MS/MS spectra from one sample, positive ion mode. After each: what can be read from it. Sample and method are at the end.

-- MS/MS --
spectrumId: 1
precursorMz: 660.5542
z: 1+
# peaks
(203.1783 47) (C15H23+)
(269.2254 74) (C20H29+)
(287.2357 136) (C20H31O+)
(337.2731 113) (C21H37O3+)
(339.2882 1000) (C21H39O3+)
(361.2717 161) (C23H37O3+)
(625.5155 302) (C41H69O4+)
(643.5246 370) (C41H71O5+)
(660.5522 820) (precursor)
-> DG 18:1_20:4, C41H70O5, [M+NH4]+; diacylglycerol by its class-specific fragments. Retention time: 460 s.

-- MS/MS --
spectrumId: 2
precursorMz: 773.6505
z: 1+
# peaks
(184.0725 261) (C5H15NO4P+)
(495.2601 25)
(551.3237 30)
(580.5360 11)
(607.3871 41)
(663.4503 113)
(721.5044 105)
(773.6465 1000) (precursor)
-> sphingomyelin; SM 39:1;O2; C44H89N2O6P; [M+H]+. Retention time: 462 s.

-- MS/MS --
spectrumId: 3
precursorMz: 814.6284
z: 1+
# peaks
(184.0726 210) (C5H15NO4P+)
(788.6110 20) (C44H87NO8P+)
(796.6190 29) (C46H87NO7P+)
(799.6629 216)
(814.6266 1000) (precursor)
-> Level 3: PC 38:2 | C46H88NO8P | [M+H]+. Sum composition; the individual chains are not resolved. Retention time: 463 s.

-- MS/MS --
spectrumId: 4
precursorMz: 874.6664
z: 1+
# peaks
(184.0724 141) (C5H15NO4P+)
(787.6648 37)
(813.6807 261)
(816.6381 12)
(816.6877 28)
(871.6361 24)
(871.7341 38)
(874.6654 1000) (precursor)
-> [M+H]+ of PC O-44:7, C52H92NO7P (rule-based lipid annotation). Sum composition; the individual chains are not resolved. Retention time: 482 s.

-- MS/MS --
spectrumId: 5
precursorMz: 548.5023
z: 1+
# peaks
(107.0503 86)
(149.0601 393) (C9H9O2+)
(163.1118 57) (C11H15O+)
(167.0707 206) (C9H11O3+)
(419.3517 850) (C27H47O3+)
(475.4139 1000) (C31H55O3+)
(531.4755 125) (C35H63O3+)
(548.5025 685) (precursor)
-> The ion is C35H66NO3+. Class: Fatty Acyls. Estimated probability 1.00. Retention time: 494 s.

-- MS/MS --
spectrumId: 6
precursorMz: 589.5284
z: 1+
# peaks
(59.0631 908)
(149.0593 287) (C9H9O2+)
(163.1110 105) (C11H15O+)
(167.0700 80) (C9H11O3+)
(205.1215 42) (C13H17O2+)
(219.1736 50) (C15H23O+)
(419.3502 959) (C27H47O3+)
(475.4126 1000) (C31H55O3+)
(531.4747 91) (C35H63O3+)
(548.5010 684) (C35H66NO3+)
(589.5276 932) (precursor)
-> The ion is C37H69N2O3+. This ion alone may not settle the call. Estimated probability 0.93. Retention time: 494 s.

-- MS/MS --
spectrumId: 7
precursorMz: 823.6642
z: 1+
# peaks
(184.0728 18)
(640.5974 89)
(764.5901 198) (C43H84NNaO6P+)
(801.6768 9)
(803.6873 171)
(823.6621 1000) (precursor)
-> Likely formula C46H93N2O6P ([M+Na]+, ion C46H93N2NaO6P+). Class: Sphingolipids. Estimated probability 0.97. Retention time: 499 s.

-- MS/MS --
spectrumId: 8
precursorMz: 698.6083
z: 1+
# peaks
(135.1168 57) (C10H15+)
(161.1335 57)
(264.2675 237) (C18H34N+)
(295.2268 91) (C18H31O3+)
(339.2877 122) (C21H39O3+)
(341.3047 139) (C21H41O3+)
(369.3500 1000) (C27H45+)
(604.5969 223)
(605.5490 510) (C39H73O4+)
(630.6142 280)
(640.5903 119)
(663.5624 129)
(698.6055 461) (precursor)
-> The ion is C45H80NO4+. Class: Steroids and steroid derivatives. Estimated probability 0.95. Retention time: 513 s.

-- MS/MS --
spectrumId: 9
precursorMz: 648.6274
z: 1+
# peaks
(262.2527 346) (C18H32N+)
(264.2679 115) (C18H34N+)
(280.2631 46) (C18H34NO+)
(604.6002 99) (C40H78NO2+)
(612.6056 80) (C42H78NO+)
(630.6166 1000) (C42H80NO2+)
(648.6265 248) (precursor)
-> The ion is C42H82NO3+. Class: Sphingolipids. Estimated probability 1.00. Retention time: 519 s.

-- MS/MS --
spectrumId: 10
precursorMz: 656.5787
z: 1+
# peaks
(149.0228 1000) (C8H5O3+)
(167.0326 140) (C8H7O4+)
(191.0696 110) (C11H11O3+)
(209.0794 111) (C11H13O4+)
(250.2549 60)
(264.2683 244) (C18H34N+)
(279.0999 46)
(279.1580 113) (C16H23O4+)
(383.3118 93)
(391.2825 413)
(411.3472 63) (C25H47O4+)
(439.3784 209) (C27H51O4+)
(495.4329 68)
(618.6146 495)
(656.5777 285) (precursor)
-> The ion is C39H78NO6+. Class: Glycerolipids. Estimated probability 0.93. Retention time: 527 s.

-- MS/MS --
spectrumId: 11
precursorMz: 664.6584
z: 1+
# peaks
(264.2682 302) (C18H34N+)
(278.2840 121) (C19H36N+)
(282.2787 49) (C18H36NO+)
(628.6379 80) (C43H82NO+)
(646.6487 1000) (C43H84NO2+)
(664.6588 232) (precursor)
-> ceramide; Cer 43:1;O2; C43H85NO3; [M+H]+. Retention time: 547 s.

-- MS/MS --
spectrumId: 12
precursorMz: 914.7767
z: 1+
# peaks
(597.4855 115) (C39H65O4+)
(599.5023 52) (C39H67O4+)
(601.5145 51) (C39H69O4+)
(603.5334 51) (C39H71O4+)
(786.5978 215)
(843.7266 152) (C53H97NO6+•)
(879.7399 1000) (C57H99O6+)
(914.7762 578) (precursor)
-> Likely formula C57H100O7 ([M+NH4]+, ion C57H104NO7+). Class: Glycerolipids. Estimated probability 0.96. Retention time: 554 s.

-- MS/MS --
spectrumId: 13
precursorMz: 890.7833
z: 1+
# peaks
(261.2202 64) (C18H29O+)
(573.4860 146) (C37H65O4+)
(577.5165 170) (C37H69O4+)
(599.5007 201)
(696.5902 45)
(736.6423 69) (C45H86NO6+)
(837.7285 56) (C55H97O5+)
(855.7396 1000) (C55H99O6+)
(890.7766 500) (precursor)
-> Likely formula C55H100O7 ([M+NH4]+, ion C55H104NO7+). Class: Glycerolipids. Estimated probability 0.98. Retention time: 559 s.

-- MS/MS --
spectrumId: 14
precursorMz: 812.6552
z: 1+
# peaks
(184.0724 831) (C5H15NO4P+)
(185.0748 55)
(197.0801 365) (C10H13O4+)
(295.2258 131) (C18H31O3+)
(367.3346 81) (C27H43+)
(369.3504 1000) (C27H45+)
(663.4518 83)
(663.5673 292)
(673.5907 304)
(708.5074 91)
(708.6248 729)
(795.6240 257) (C47H88O7P+)
-> Precursor ion composition C47H91NO7P+; no structure assigned. Retention time: 572 s.

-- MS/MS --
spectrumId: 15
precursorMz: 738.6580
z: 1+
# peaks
(149.0226 170) (C8H5O3+)
(167.0332 62) (C8H7O4+)
(191.0715 43)
(209.0811 108) (C11H13O4+)
(279.1563 67)
(363.1694 73)
(391.2843 318) (C24H39O4+)
(419.2372 53)
(436.3329 55)
(436.3499 81)
(439.3772 200) (C27H51O4+)
(465.3928 231) (C29H53O4+)
(467.4162 94)
(492.3935 117)
(492.4109 89)
(493.4187 88)
(495.4387 63) (C31H59O4+)
(521.4511 45)
(549.4855 80) (C35H65O4+)
(551.5069 46)
(579.5322 1000) (C37H71O4+)
(602.5043 60)
(694.5337 141)
(694.5560 69)
(694.6230 91)
(694.6978 114)
(736.3076 60)
(738.6562 705) (precursor)
-> triacylglycerol; TG 42:1; C45H84O6; [M+NH4]+. Sum composition; the individual chains are not resolved. Retention time: 576 s.

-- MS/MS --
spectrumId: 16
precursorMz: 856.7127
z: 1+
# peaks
(184.0730 327) (C5H15NO4P+)
(391.2831 29) (C24H39O4+)
(439.3748 29) (C27H51O4+)
(465.3929 38) (C29H53O4+)
(579.5318 109) (C37H71O4+)
(738.6595 115)
(760.5809 617)
(856.7127 1000) (precursor)
-> ether phosphatidylcholine; PC O-42:2; C50H98NO7P; [M+H]+. Sum composition; the individual chains are not resolved. Retention time: 577 s.

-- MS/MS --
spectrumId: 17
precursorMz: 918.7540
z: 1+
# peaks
(287.2361 12) (C20H31O+)
(337.2727 26) (C21H37O3+)
(597.4858 227) (C39H65O4+)
(599.5007 162) (C39H67O4+)
(621.4852 127) (C41H65O4+)
(623.5006 78) (C41H67O4+)
(873.6911 51) (C57H93O6+)
(883.7407 59) (C59H97NO4+•)
(901.7250 119) (C59H97O6+)
(915.7972 15)
(918.7479 1000) (precursor)
-> The ion is C59H100NO6+. Class: Glycerolipids. Estimated probability 1.00. Retention time: 590 s.

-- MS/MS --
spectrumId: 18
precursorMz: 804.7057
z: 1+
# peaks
(493.4231 290) (C31H57O4+)
(495.4374 307) (C31H59O4+)
(519.4376 199) (C33H59O4+)
(521.4534 168) (C33H61O4+)
(547.4694 361) (C35H63O4+)
(549.4854 79) (C35H65O4+)
(575.4994 261) (C37H67O4+)
(577.5168 48) (C37H69O4+)
(603.5300 82) (C39H71O4+)
(758.5646 62)
(766.6884 133) (C47H92NO6+)
(792.7033 1000)
(804.7030 206) (precursor)
-> The ion is C50H94NO6+. Class: Glycerolipids. Estimated probability 0.99. Retention time: 591 s.

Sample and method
Organism or sample type: Homo sapiens
Run details: material: plasma
Dataset: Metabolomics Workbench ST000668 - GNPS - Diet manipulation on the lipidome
